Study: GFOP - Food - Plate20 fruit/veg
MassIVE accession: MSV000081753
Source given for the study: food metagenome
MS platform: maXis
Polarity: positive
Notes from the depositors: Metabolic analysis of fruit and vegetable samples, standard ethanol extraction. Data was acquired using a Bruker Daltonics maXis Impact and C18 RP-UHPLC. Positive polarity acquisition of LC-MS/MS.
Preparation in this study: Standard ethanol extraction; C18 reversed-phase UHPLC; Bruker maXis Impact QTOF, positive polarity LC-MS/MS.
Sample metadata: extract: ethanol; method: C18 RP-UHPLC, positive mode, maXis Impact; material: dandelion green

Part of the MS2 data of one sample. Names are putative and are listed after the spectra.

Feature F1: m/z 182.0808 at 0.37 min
91.054 961 C7H7+ benzyl/tropylium
92.056 53
95.049 424 C6H7O+ loss of C3H5NO2
103.053 55 C8H7+ loss of CH5NO3
105.043 130
107.050 150 C7H7O+ hydroxybenzyl
118.065 125 C8H8N+ loss of CH2O2 + H2O
119.048 568 C8H7O+ loss of CH5NO2
120.053 77
123.044 605 C7H7O2+ loss of C2H5NO
124.047 42
136.075 999 C8H10NO+ tyrosine immonium
137.078 144
147.043 85 C9H7O2+ loss of H2O + NH3
Feature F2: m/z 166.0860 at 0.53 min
91.055 63 C7H7+ benzyl/tropylium
93.070 54 C7H9+ loss of C2H3NO2
103.054 680 C8H7+ loss of CH5NO2
104.057 54
105.045 125
120.080 999 C8H10N+ phenylalanine immonium
121.084 80
Feature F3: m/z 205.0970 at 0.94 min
91.055 51 C7H7+ loss of C4H6N2O2
115.054 184 C9H7+ loss of C2H6N2O2
117.059 108
118.065 934 C8H8N+ loss of C3H5NO2
119.067 58
130.065 175 C9H8N+ indolylmethyl (quinolinium)
132.081 297 C9H10N+ loss of C2H3NO2
142.065 261 C10H8N+ loss of CH5NO2
143.072 520 C10H9N+•
144.080 512 C10H10N+ loss of CH3NO2
145.085 50
146.060 999 C9H8NO+ loss of C2H5NO
147.063 66
155.059 58
159.092 166 C10H11N2+ tryptophan immonium
170.060 158 C11H8NO+ loss of H2O + NH3
188.071 144 C11H10NO2+ loss of NH3
Feature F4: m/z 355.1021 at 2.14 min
117.033 44 C8H5O+
135.044 190 C8H7O2+
145.029 176 C9H5O2+
163.038 999 C9H7O3+ loss of C7H12O6
164.041 109
Feature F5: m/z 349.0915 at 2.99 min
129.070 211 C10H9+
131.083 102
135.079 126
141.069 150 C11H9+
142.078 407 C11H10+•
143.084 188 C11H11+
145.065 221 C10H9O+
147.079 98 C10H11O+
152.061 152 C12H8+•
155.062 102
155.082 104
157.063 217 C11H9O+ loss of C6H8O7
157.100 324 C12H13+ loss of C5H4O8
159.080 386 C11H11O+ loss of C6H6O7
167.085 317 C13H11+ loss of C4H6O8
169.066 97
170.073 245 C12H10O+•
171.080 176 C12H11O+ loss of C5H6O7
181.064 115 C13H9O+ loss of C4H8O7
182.072 164 C13H10O+•
183.080 113 C13H11O+ loss of C4H6O7
185.096 999 C13H13O+ loss of C4H4O7
186.100 162
187.075 311 C12H11O2+ loss of C5H6O6
195.081 685 C14H11O+ loss of C3H6O7
196.085 134
197.095 241 C14H13O+ loss of C3H4O7
198.066 139 C13H10O2+•
213.091 651 C14H13O2+ loss of C3H4O6
214.092 121
223.076 102 C15H11O2+ loss of C2H6O6
231.101 147 C14H15O3+ loss of C3H2O5
241.086 603 C15H13O3+ loss of C2H4O5
242.090 107
259.096 114 C15H15O4+ loss of C2H2O4
260.102 118 C15H16O4+•
Feature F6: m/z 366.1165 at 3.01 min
129.072 101
131.085 97 C10H11+
135.082 100
142.080 137
143.084 105 C11H11+
145.064 207 C10H9O+
154.077 96
157.061 102
157.100 343 C12H13+
159.080 378 C11H11O+
167.085 254 C13H11+ loss of C4H9NO8
169.100 74 C13H13+ loss of C4H7NO8
170.072 110 C12H10O+•
171.079 179 C12H11O+ loss of C5H9NO7
182.074 129 C13H10O+•
183.076 121
185.096 825 C13H13O+ loss of C4H7NO7
187.073 282
189.051 74
195.081 580 C14H11O+ loss of C3H9NO7
196.084 90
197.095 217 C14H13O+ loss of C3H7NO7
198.066 108 C13H10O2+•
203.106 160 C13H15O2+ loss of C4H5NO6
213.091 999 C14H13O2+ loss of C3H7NO6
214.094 171
215.070 89 C13H11O3+ loss of C4H9NO5
223.073 98
231.100 240 C14H15O3+ loss of C3H5NO5
241.085 859 C15H13O3+ loss of C2H7NO5
242.090 112
259.097 276 C15H15O4+ loss of C2H5NO4
260.101 113
297.043 136
315.059 124
349.091 177 C17H17O8+ loss of NH3
Feature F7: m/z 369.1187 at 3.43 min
117.034 103 C8H5O+
145.028 483 C9H5O2+
146.030 66
149.060 93 C9H9O2+
177.055 999 C10H9O3+ loss of C7H12O6
178.056 85
Feature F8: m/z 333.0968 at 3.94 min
107.049 162 C7H7O+
121.066 178 C8H9O+
129.069 148 C10H9+
131.085 265 C10H11+
141.069 222 C11H9+ loss of C6H8O7
143.085 160 C11H11+ loss of C6H6O7
145.064 650 C10H9O+ loss of C7H8O6
145.100 268 C11H13+ loss of C6H4O7
147.079 158
154.077 334 C12H10+•
155.085 166 C12H11+ loss of C5H6O7
157.066 185 C11H9O+ loss of C6H8O6
158.072 239 C11H10O+•
159.045 307
159.080 337 C11H11O+ loss of C6H6O6
159.117 173
169.101 619 C13H13+ loss of C4H4O7
171.080 347 C12H11O+ loss of C5H6O6
172.086 220
173.060 380 C11H9O2+ loss of C6H8O5
173.096 455 C12H13O+ loss of C5H4O6
179.085 367 C14H11+ loss of C3H6O7
182.072 501 C13H10O+•
183.080 267 C13H11O+ loss of C4H6O6
187.038 381 C11H7O3+ loss of C6H10O4
187.111 423 C13H15O+ loss of C4H2O6
189.091 146 C12H13O2+ loss of C5H4O5
197.096 999 C14H13O+ loss of C3H4O6
198.100 230
200.083 157 C13H12O2+•
201.053 289 C12H9O3+ loss of C5H8O4
201.090 163 C13H13O2+ loss of C4H4O5
215.106 659 C14H15O2+ loss of C3H2O5
225.091 387 C15H13O2+ loss of C2H4O5
243.101 634 C15H15O3+ loss of C2H2O4
244.108 380 C15H16O3+•
Feature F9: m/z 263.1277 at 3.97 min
93.070 90 C7H9+ loss of C8H10O4
105.069 330 C8H9+ loss of C7H10O4
107.048 287 C7H7O+ loss of C8H12O3
117.071 104
119.085 259 C9H11+ loss of C6H8O4
121.028 96 C7H5O2+ loss of C8H14O2
121.063 151
128.062 221 C10H8+•
129.067 197
131.085 156 C10H11+ loss of C5H8O4
132.054 116
133.064 334 C9H9O+ loss of C6H10O3
133.103 322
141.065 96
142.075 104
143.085 404 C11H11+ loss of C4H8O4
145.065 201 C10H9O+ loss of C5H10O3
145.100 121 C11H13+ loss of C4H6O4
146.072 224 C10H10O+•
147.080 500 C10H11O+ loss of C5H8O3
148.083 91
156.092 110
157.100 156 C12H13+ loss of C3H6O4
159.080 409 C11H11O+ loss of C4H8O3
160.086 137
161.095 999 C11H13O+ loss of C4H6O3
161.135 125
169.070 92
171.080 420 C12H11O+ loss of C3H8O3
171.117 213 C13H15+ loss of C2H4O4
175.077 141
184.087 128 C13H12O+•
189.090 340 C12H13O2+ loss of C3H6O2
189.123 172
199.110 274 C14H15O+ loss of CH2O2 + H2O
217.124 162
Feature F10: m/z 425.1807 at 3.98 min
85.030 119
97.029 51 C5H5O2+
105.069 50 C8H9+
109.028 47 C6H5O2+
119.082 46
131.085 43 C10H11+
133.065 52 C9H9O+
143.084 171 C11H11+
147.077 113
159.080 244 C11H11O+
161.064 43
161.095 320 C11H13O+
161.127 42
171.080 999 C12H11O+
171.115 125
172.084 219
175.074 92 C11H11O2+
179.108 61
187.074 52 C12H11O2+
187.111 60 C13H15O+
189.090 450 C12H13O2+
189.128 235 C13H17O+
190.092 70
199.112 374 C14H15O+
217.124 473 C14H17O2+
218.126 71
227.110 71
233.118 49 C14H17O3+ loss of C7H12O6
245.117 447 C15H17O3+ loss of C6H12O6
246.118 76
263.126 699 C15H19O4+ loss of C6H10O5
264.133 106
Feature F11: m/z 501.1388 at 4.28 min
119.051 58
135.044 74 C8H7O2+
145.028 126 C9H5O2+
147.043 845 C9H7O2+
148.047 162
163.038 999 C9H7O3+
164.041 167
185.094 53
213.090 54 C14H13O2+
223.065 49
241.086 153 C15H13O3+
319.070 47
Feature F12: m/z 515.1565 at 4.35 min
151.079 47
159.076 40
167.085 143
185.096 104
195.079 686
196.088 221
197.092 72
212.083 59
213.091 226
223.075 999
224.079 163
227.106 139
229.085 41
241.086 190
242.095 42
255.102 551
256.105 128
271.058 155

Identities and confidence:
F1 (182.0808): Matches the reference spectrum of Tyrosine. Formula C9H11NO3, ion [M+H]+, structure c1cc(CC(N)C(=O)O)ccc1O. Belongs to Organic acids and derivatives / Carboxylic acids and derivatives.
F2 (166.0860): Putatively Phenylalanine (C9H11NO2, [M+H]+): NC(Cc1ccccc1)C(=O)O. Compound class: Carboxylic acids and derivatives.
F3 (205.0970): [M+H]+ of Tryptophan (C11H12N2O2); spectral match. NC(Cc1c[nH]c2ccccc12)C(=O)O. Belongs to Indoles and derivatives.
F4 (355.1021): Level 2: Chlorogenic Acid | C16H18O9 | [M+H]+ | O=C(C=Cc1ccc(O)c(O)c1)OC1CC(O)(C(=O)O)CC(O)C1O The spectrum does not separate it from Cryptochlorogenic acid (O=C(C=Cc1ccc(O)c(O)c1)OC1C(O)CC(O)(C(=O)O)CC1O). (Organic oxygen compounds / Organooxygen compounds)
F5 (349.0915): Best ion formula, uncertain: C17H17O8+. Possibly an in-source product of F6.
F6 (366.1165): Ion C17H20NO8+, likely [M+NH4]+ of C17H16O8; structure open.
F7 (369.1187): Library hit: 4-Feruloylquinic acid; C17H20O9; [M+H]+; COc1cc(C=CC(=O)OC2C(O)CC(O)(C(=O)O)CC2O)ccc1O. Could also be 3-O-Feruloylquinic acid (COc1cc(C=CC(=O)OC2CC(O)(C(=O)O)CC(O)C2O)ccc1O). Class: Organic oxygen compounds > Organooxygen compounds.
F8 (333.0968): Ion C17H17O7+, likely [M+H]+ of C17H16O7; structure open.
Candidates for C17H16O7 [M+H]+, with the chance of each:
  8-Deoxylactucin 15-oxalate, C=C1C(=O)OC2C1CCC(C)=C1C(=O)C=C(COC(=O)C(=O)O)C12: 0.24
  C=C1C(=O)OC2C3C(C)=CC(=O)C3=C(C)CC(OC(=O)C(=O)O)C12 (in silico): 0.03
  something else: 0.73
F9 (263.1277): Composition C15H19O4+; not identified further. Likely class: Prenol lipids.
F10 (425.1807): Ion C21H29O9+, likely [M+H]+ of C21H28O9; structure open.
F11 (501.1388): Ion C25H25O11+, likely [M+H]+ of C25H24O11; structure open. Likely class: Organooxygen compounds.
Candidates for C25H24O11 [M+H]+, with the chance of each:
  O=C(C=Cc1ccc(O)c(O)c1)OC1CC(O)(C(=O)O)CC(O)C1OC(=O)C=Cc1ccc(O)cc1: 0.06
  O=C(C=Cc1cccc(O)c1)OC1CC(O)(C(=O)O)CC(O)C1OC(=O)C=Cc1ccc(O)c(O)c1: 0.06
  something else: 0.88
F12 (515.1565): No annotation.
